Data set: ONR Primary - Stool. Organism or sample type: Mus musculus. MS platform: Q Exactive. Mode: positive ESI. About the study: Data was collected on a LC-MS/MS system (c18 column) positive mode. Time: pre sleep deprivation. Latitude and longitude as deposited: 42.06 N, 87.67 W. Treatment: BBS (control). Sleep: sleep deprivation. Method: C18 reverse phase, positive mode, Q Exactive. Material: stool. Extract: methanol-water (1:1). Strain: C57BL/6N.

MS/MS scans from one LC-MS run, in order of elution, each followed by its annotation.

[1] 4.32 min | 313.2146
	67.0546, 49 "C5H7+"
	81.0701, 68 "C6H9+"
	91.9142, 74
	93.0698, 49 "C7H9+"
	95.0855, 47 "C7H11+"
	105.0696, 72 "C8H9+"
	107.0857, 56 "C8H11+"
	109.1010, 49 "C8H13+"
	119.0855, 782 "C9H11+"
	131.0854, 62 "C10H11+"
	133.1010, 999 "C10H13+"
	136.1113, 102
	143.0856, 53 "C11H11+"
	145.1018, 65 "C11H13+"
	147.1159, 49 "C11H15+"
	156.0916, 53
	157.1013, 238 "C12H13+"
	159.1172, 222 "C12H15+"
	171.1165, 533 "C13H15+"
	183.1168, 65 "C14H15+"
	185.1323, 195 "C14H17+"
	199.1472, 196 "C15H19+"
	215.9229, 47
	275.3037, 60
	313.2157, 959 "precursor"
The ion is C21H29O2+. Confidence 0.95.

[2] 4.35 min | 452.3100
	57.0702, 37 "C4H9+"
	71.0860, 26 "C5H11+"
	81.0700, 29 "C6H9+"
	95.0601, 36 "C5H7N2+"
	95.0852, 30 "C7H11+"
	110.0710, 489 "C5H8N3+"
	112.0867, 77 "C5H10N3+"
	119.0853, 29 "C9H11+"
	121.1011, 26 "C9H13+"
	141.1269, 27 "C9H17O+"
	145.1012, 21 "C11H13+"
	156.0766, 281 "C6H10N3O2+"
	406.3069, 182 "C23H40N3O3+"
	407.3094, 35
	452.3113, 999 "precursor"
Ion C24H42N3O5+, likely [M+H]+ of C24H41N3O5; structure open. Class: Carboxylic acids and derivatives. Confidence 0.93.
Chance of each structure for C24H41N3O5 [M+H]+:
O=C(O)CCCCCCCCCCCCCCCCC(=O)NC(Cc1cnc[nH]1)C(=O)O (in silico) 0.12
O=C(CCCCCCCC1OC1CCCCCCCCO)NC(Cc1cnc[nH]1)C(=O)O (in silico) 0.04
none of these 0.84

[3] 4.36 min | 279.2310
	55.0546, 131 "C4H7+"
	67.0545, 586 "C5H7+"
	69.0701, 222 "C5H9+"
	71.0493, 71 "C4H7O+"
	79.0543, 174 "C6H7+"
	81.0699, 918 "C6H9+"
	83.0855, 153 "C6H11+"
	85.0647, 74 "C5H9O+"
	91.0541, 75 "C7H7+"
	93.0698, 243 "C7H9+"
	95.0854, 923 "C7H11+"
	97.0645, 70 "C6H9O+"
	97.1011, 123 "C7H13+"
	99.0805, 42 "C6H11O+"
	105.0698, 70 "C8H9+"
	107.0854, 247 "C8H11+"
	109.1010, 473 "C8H13+"
	119.0855, 88 "C9H11+"
	121.1010, 274 "C9H13+"
	123.1167, 277 "C9H15+"
	131.0853, 85 "C10H11+"
	133.1010, 110 "C10H13+"
	135.1164, 248 "C10H15+"
	137.1324, 130 "C10H17+"
	145.1008, 91 "C11H13+"
	147.1165, 110 "C11H15+"
	149.1322, 152 "C11H17+"
	159.1166, 93
	161.1322, 142 "C12H17+"
	163.1480, 52 "C12H19+"
	173.1325, 93
	187.1476, 57
	243.2107, 105 "C18H27+"
	261.2209, 338 "C18H29O+"
	279.2312, 999 "precursor"
The ion is C18H31O2+. Class: Fatty Acyls. Confidence 1.00.

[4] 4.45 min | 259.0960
	121.0646, 537 "C8H9O+ (*C(C)c1ccc(O)cc1)"
	137.0596, 137 "C8H9O2+"
	149.0596, 999 "C9H9O2+ (*C(=O)C(C)c1ccc(O)cc1)"
	150.0631, 44
	165.0544, 187 "C9H9O3+ (*C(C)C(=O)c1ccc(O)cc1O)"
	213.0903, 71 "C14H13O2+"
	259.0956, 74 "precursor"
[M+H]+ of C15H14O4: O-Desmethylangolensin, CC(C(=O)c1ccc(O)cc1O)c1ccc(O)cc1. Class: Stilbenes. Confidence 0.97.
Chance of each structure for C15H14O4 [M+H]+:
O-Desmethylangolensin, CC(C(=O)c1ccc(O)cc1O)c1ccc(O)cc1 0.97
none of these 0.03

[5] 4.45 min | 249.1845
	67.0545, 70 "C5H7+"
	69.0701, 42 "C5H9+"
	79.0544, 162 "C6H7+"
	81.0700, 187 "C6H9+"
	91.0541, 53 "C7H7+"
	91.9133, 36
	93.0698, 375 "C7H9+"
	95.0856, 203 "C7H11+"
	105.0698, 120 "C8H9+"
	107.0856, 290 "C8H11+"
	110.0060, 33
	111.0805, 43 "C7H11O+"
	119.0857, 76 "C9H11+"
	121.1011, 816 "C9H13+"
	123.0439, 69 "C7H7O2+"
	131.0854, 63 "C10H11+"
	133.1009, 170 "C10H13+"
	135.0804, 44 "C9H11O+"
	135.1161, 276 "C10H15+"
	137.0962, 133 "C9H13O+"
	147.1169, 145 "C11H15+"
	149.0593, 46 "C9H9O2+"
	149.0958, 134 "C10H13O+"
	151.1119, 61 "C10H15O+"
	157.1012, 34
	189.1648, 34
	203.9394, 39
	213.1645, 61 "C16H21+"
	231.1747, 66 "C16H23O+"
	249.1847, 999 "precursor"
The ion is C16H25O2+. Confidence 1.00.

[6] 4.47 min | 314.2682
	51.0158, 51
	60.0447, 999 "C2H6NO+"
	67.0544, 61 "C5H7+"
	69.0704, 65 "C5H9+"
	81.0699, 147 "C6H9+"
	90.9746, 59
	91.9144, 87
	95.0851, 212 "C7H11+"
	114.1277, 664 "C7H16N+"
	224.2416, 73
	314.2685, 420 "precursor"
The ion is C18H36NO3+. Confidence 0.97.

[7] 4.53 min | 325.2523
	61.0423, 65
	67.0549, 68 "C5H7+"
	81.0703, 141 "C6H9+"
	83.0496, 72 "C5H7O+"
	85.0653, 74 "C5H9O+"
	91.9102, 81
	93.0702, 118 "C7H9+"
	95.0856, 322 "C7H11+"
	97.0652, 390 "C6H9O+"
	107.0856, 89 "C8H11+"
	109.1014, 141 "C8H13+"
	119.0857, 85 "C9H11+"
	121.1016, 69 "C9H13+"
	123.0807, 299 "C8H11O+"
	131.0860, 84 "C10H11+"
	133.1011, 127 "C10H13+"
	135.1169, 91 "C10H15+"
	137.0966, 80 "C9H13O+"
	145.1011, 225 "C11H13+"
	147.1172, 376 "C11H15+"
	151.0760, 141
	159.1173, 145 "C12H15+"
	161.1331, 261 "C12H17+"
	163.1126, 70
	173.1334, 68
	199.1485, 104 "C15H19+"
	211.1487, 105 "C16H19+"
	213.1653, 90
	307.1332, 78
	307.2422, 369 "C23H31+"
	325.2524, 999 "precursor"
Ion C23H33O+, likely [M+H]+ of C23H32O; structure open. Confidence 0.76.
Chance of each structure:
C=C(C)C1CCC2C3C=C(C)C4=CC(=O)CCC4(C)C3CCC12C as [M+H]+ 0.23
C=CC1CC2=CCC3C4CCC(=O)C4(C)CCC3C2(C)CC1C=C as [M+H]+ 0.16
CC(=O)C1C(C)CC2C3CC(C)C4=CC(=O)CCC4(C)C3CCC21C as [M+H-H2O]+ 0.07
none of these 0.54

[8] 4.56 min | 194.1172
	58.0655, 193 "C3H8N+"
	135.0439, 674 "C8H7O2+"
	194.1174, 999 "precursor"
The ion is C11H16NO2+. Confidence 1.00.
Chance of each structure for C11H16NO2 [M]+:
(4-carboxyphenyl)methyl-trimethylazanium, C[N+](C)(C)Cc1ccc(C(=O)O)cc1 0.30
none of these 0.70

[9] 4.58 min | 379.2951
	67.0545, 175 "C5H7+"
	69.0704, 67 "C5H9+"
	72.0810, 569 "C4H10N+"
	81.0700, 146 "C6H9+"
	93.0703, 58 "C7H9+"
	95.0858, 68 "C7H11+"
	109.1013, 79 "C8H13+"
	123.1174, 72 "C9H15+"
	145.1009, 47 "C11H13+"
	147.0804, 114 "C10H11O+"
	151.0761, 82 "C9H11O2+"
	157.1022, 56
	161.0967, 55 "C11H13O+"
	163.0749, 97 "C10H11O2+"
	171.1170, 58 "C13H15+"
	175.0755, 103 "C11H11O2+"
	175.1125, 83 "C12H15O+"
	185.0962, 44 "C13H13O+"
	189.1286, 50
	203.1075, 85
	227.1801, 66
	245.1898, 168 "C17H25O+"
	255.1747, 106
	273.1846, 143
	290.2118, 111 "C18H28NO2+"
	344.2581, 513 "C22H34NO2+"
	345.2619, 53
	361.2847, 999 "C22H37N2O2+"
	362.2893, 101
	379.2954, 265 "precursor"
Ion C22H39N2O3+, likely [M+H]+ of C22H38N2O3; structure open. Confidence 0.89.

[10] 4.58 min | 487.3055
	55.0549, 101 "C4H7+"
	81.0702, 110 "C6H9+"
	95.0857, 257 "C7H11+"
	107.0854, 117 "C8H11+"
	119.0854, 290 "C9H11+"
	121.1012, 115 "C9H13+"
	131.0858, 89 "C10H11+"
	133.1013, 289 "C10H13+"
	135.1167, 153 "C10H15+"
	145.1015, 177 "C11H13+"
	147.1170, 176 "C11H15+"
	149.0960, 999 "C10H13O+"
	157.1013, 84 "C12H13+"
	159.1166, 345 "C12H15+"
	161.1323, 515 "C12H17+"
	163.1478, 99 "C12H19+"
	171.1164, 88 "C13H15+"
	173.1322, 290 "C13H17+"
	175.1483, 89 "C13H19+"
	183.1175, 84 "C14H15+"
	185.1323, 151 "C14H17+"
	187.1481, 162 "C14H19+"
	199.1487, 171 "C15H19+"
	201.1270, 137 "C14H17O+"
	203.1433, 154 "C14H19O+"
	205.1225, 80 "C13H17O2+"
	207.1384, 91 "C13H19O2+"
	223.1333, 87 "C13H19O3+"
	231.1389, 101
	233.1540, 151 "C15H21O2+"
	245.1535, 126 "C16H21O2+"
	423.2901, 176 "C28H39O3+"
	441.2993, 164 "C28H41O4+"
	465.2528, 173
	469.2924, 405 "C29H41O5+"
	487.3043, 394 "precursor"
The ion is C29H43O6+. Confidence 1.00.

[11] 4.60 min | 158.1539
	57.0703, 118 "C4H9+"
	102.0913, 469 "C5H12NO+"
	158.1539, 999 "precursor"
Ion C9H20NO+, likely [M+H]+ of C9H19NO; structure open. Confidence 0.98.

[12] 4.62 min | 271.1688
	71.9738, 82
	143.0854, 999 "C11H11+"
	157.1008, 97 "C12H13+"
	170.1086, 194 "C13H14+•"
	171.1166, 117 "C13H15+"
	235.1479, 924 "C18H19+"
	253.1591, 562 "C18H21O+"
The ion is C18H23O2+. Confidence 0.99.

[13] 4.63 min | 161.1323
	63.9647, 41
	66.8911, 48
	77.0630, 42
	84.9596, 105
	91.0542, 220 "C7H7+"
	91.9128, 61
	105.0699, 510 "C8H9+"
	119.0855, 485 "C9H11+"
	133.0644, 76
	133.1011, 270 "C10H13+"
	161.1324, 999 "precursor"
The ion is C12H17+. Confidence 1.00.
Chance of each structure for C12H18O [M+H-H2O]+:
CC1(C)C2CC=C(C3(O)CC3)C1C2 0.06
2-ethenyl-6-ethylidenebicyclo[2.2.2]octan-2-ol, C=CC1(O)CC2CCC1C(=CC)C2 0.06
none of these 0.88

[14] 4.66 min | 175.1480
	67.0545, 36 "C5H7+"
	76.9383, 26
	79.9614, 27
	81.0700, 184 "C6H9+"
	91.0543, 145 "C7H7+"
	91.9117, 28
	95.0855, 157 "C7H11+"
	105.0699, 241 "C8H9+"
	107.0856, 62 "C8H11+"
	119.0854, 496 "C9H11+"
	131.0853, 43 "C10H11+"
	132.0804, 37
	133.1010, 347 "C10H13+"
	147.1167, 174 "C11H15+"
	151.9383, 31
	175.1479, 999 "precursor"
The ion is C13H19+. Confidence 1.00.

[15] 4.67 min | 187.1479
	81.0699, 48 "C6H9+"
	88.0215, 195
	105.0695, 31 "C8H9+"
	107.0855, 30 "C8H11+"
	119.0854, 33 "C9H11+"
	124.0284, 26
	131.0855, 154 "C10H11+"
	145.1009, 521 "C11H13+"
	159.1167, 157 "C12H15+"
	172.1244, 40
	187.1480, 999 "precursor"
The ion is C14H19+. Confidence 1.00.

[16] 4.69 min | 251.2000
	55.0547, 122 "C4H7+"
	67.0545, 585 "C5H7+"
	69.0701, 166 "C5H9+"
	79.0543, 134 "C6H7+"
	81.0700, 853 "C6H9+"
	83.0855, 122 "C6H11+"
	91.0543, 51 "C7H7+"
	93.0698, 215 "C7H9+"
	95.0854, 999 "C7H11+"
	97.0649, 70 "C6H9O+"
	97.1012, 85 "C7H13+"
	105.0698, 72 "C8H9+"
	107.0854, 217 "C8H11+"
	109.1011, 714 "C8H13+"
	111.0803, 54 "C7H11O+"
	119.0852, 101 "C9H11+"
	121.1009, 270 "C9H13+"
	123.1166, 235 "C9H15+"
	125.0959, 52 "C8H13O+"
	131.0854, 80 "C10H11+"
	133.1010, 172 "C10H13+"
	135.1168, 163 "C10H15+"
	137.0959, 70 "C9H13O+"
	137.1325, 68 "C10H17+"
	139.1119, 54 "C9H15O+"
	145.1009, 105
	147.1169, 100 "C11H15+"
	149.1324, 86 "C11H17+"
	151.1116, 53 "C10H15O+"
	159.1170, 89
	187.1480, 43 "C14H19+"
	215.1795, 152 "C16H23+"
	233.1895, 271 "C16H25O+"
	251.2004, 861 "precursor"
The ion is C16H27O2+. Class: Fatty Acyls. Confidence 1.00.

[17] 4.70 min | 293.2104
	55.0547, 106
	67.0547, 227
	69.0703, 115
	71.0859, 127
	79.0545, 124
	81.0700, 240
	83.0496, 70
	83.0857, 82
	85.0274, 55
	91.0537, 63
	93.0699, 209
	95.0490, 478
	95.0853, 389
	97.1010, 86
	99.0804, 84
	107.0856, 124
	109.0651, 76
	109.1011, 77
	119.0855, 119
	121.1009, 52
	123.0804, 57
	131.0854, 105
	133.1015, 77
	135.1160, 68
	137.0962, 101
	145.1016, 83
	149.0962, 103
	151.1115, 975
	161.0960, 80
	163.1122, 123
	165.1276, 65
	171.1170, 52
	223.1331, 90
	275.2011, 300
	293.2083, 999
No confident match or formula.

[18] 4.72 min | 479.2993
	81.0700, 60 "C6H9+"
	95.0852, 59 "C7H11+"
	99.0439, 58 "C5H7O2+"
	191.1064, 55 "C12H15O2+"
	223.1469, 40 "C17H19+"
	251.1786, 312 "C19H23+"
	269.1897, 999 "C19H25O+"
	270.1921, 41
	287.1998, 863 "C19H27O2+"
	288.2035, 48
	289.9229, 42
	305.2097, 281 "C19H29O3+"
	479.3019, 157 "precursor"
Ion C27H43O7+, likely [M+H]+ of C27H42O7; structure open. Class: Steroids and steroid derivatives. Confidence 0.96.
